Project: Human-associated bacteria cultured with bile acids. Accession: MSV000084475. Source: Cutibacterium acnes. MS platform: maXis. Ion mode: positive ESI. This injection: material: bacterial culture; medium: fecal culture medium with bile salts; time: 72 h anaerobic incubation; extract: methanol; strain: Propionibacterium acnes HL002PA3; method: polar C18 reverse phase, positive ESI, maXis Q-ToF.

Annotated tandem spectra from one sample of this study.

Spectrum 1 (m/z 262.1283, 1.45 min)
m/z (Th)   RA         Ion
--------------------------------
84.0805    100        C5H10N+
216.1227   72         C10H18NO4+ (CH2O2 lost)
130.0847   25
144.1041   25
82.0654    17         C5H8N+
98.0958    16         C6H12N+
129.1048   15
88.0390    15         C3H6NO2+
172.0874   14
102.0919   13         C5H12NO+
120.0800   12         C8H10N+
104.9579   12
233.9325   12
131.0886   11
Composition C11H20NO6+; not identified further. Likely class: Carboxylic acids and derivatives.

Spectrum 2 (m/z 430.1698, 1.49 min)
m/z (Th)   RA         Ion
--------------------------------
280.1168   100        C14H18NO5+
234.1130   94         C13H16NO3+
262.1083   33
120.0813   27         C8H10N+
132.0801   26         C9H10N+
281.1237   20         C11H21O8+
171.0771   19
235.1184   16
131.0580   14
144.0805   14         C10H10N+
216.1003   13         C13H14NO2+
86.0608    13
252.1226   11         C13H18NO4+
244.0970   10
C19H28NO10+; most likely C19H27NO10 as [M+H]+. No structure assigned.

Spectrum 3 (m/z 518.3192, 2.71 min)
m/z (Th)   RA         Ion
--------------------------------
159.1116   100        C7H15N2O2+
86.0966    52         C5H12N+
187.1075   29         C8H15N2O3+
201.1254   20         C12H15N3+•
219.1348   17         C12H17N3O+•
173.1283   17         C8H17N2O2+
282.1842   9          C19H24NO+
87.0584    8
114.0928   7
120.0816   7
515.2551   7
188.1124   7
129.1084   6
110.0699   6
C23H44N5O8+; most likely C23H43N5O8 as [M+H]+. No structure assigned.

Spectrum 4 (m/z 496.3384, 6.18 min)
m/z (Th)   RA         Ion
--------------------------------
184.0736   100        C5H15NO4P+
104.1059   28         C5H14NO+
124.9996   13         C2H6O4P+
86.0963    12         C5H12N+
90.9762    8
437.2633   6
C24H50NO7P, [M+H]+: LPC 16:0 or an isomer (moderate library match). Class: lysophosphatidylcholine.

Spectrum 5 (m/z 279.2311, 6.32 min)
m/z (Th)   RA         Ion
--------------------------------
81.0701    100        C6H9+
95.0845    19         C7H11+
179.1362   12
191.1470   12
79.0532    11         C6H7+
89.0846    11
277.1376   11
90.9769    10
145.1043   10
120.0854   10
159.1179   9
264.0961   9
251.1203   8
96.0916    7
Composition C18H31O2+; not identified further.
Candidates for C18H30O2 [M+H]+, with the chance of each: CC12CCC3C4CCC(O)CC4CCC3C1CCC2O, p=0.08; something else, p=0.92

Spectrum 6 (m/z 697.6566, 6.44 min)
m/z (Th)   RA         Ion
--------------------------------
360.3229   100        C22H43NNaO+
361.3279   30
362.3343   11
568.9710   5
365.1300   5
226.9527   5
322.8699   4
Composition C44H86N2NaO2+; not identified further.

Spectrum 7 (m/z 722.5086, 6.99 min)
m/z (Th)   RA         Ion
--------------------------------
184.0738   100        C5H15NO4P+
722.5112   58         C41H73NO7P+ precursor
226.9536   20
264.2666   18         C18H34N+
310.9300   16
265.2746   12
542.5016   11
522.5290   10
254.2752   8
720.6103   7
437.2106   7
200.9517   7
685.4363   7
174.9547   6
Level 4: C41H73NO7P+.
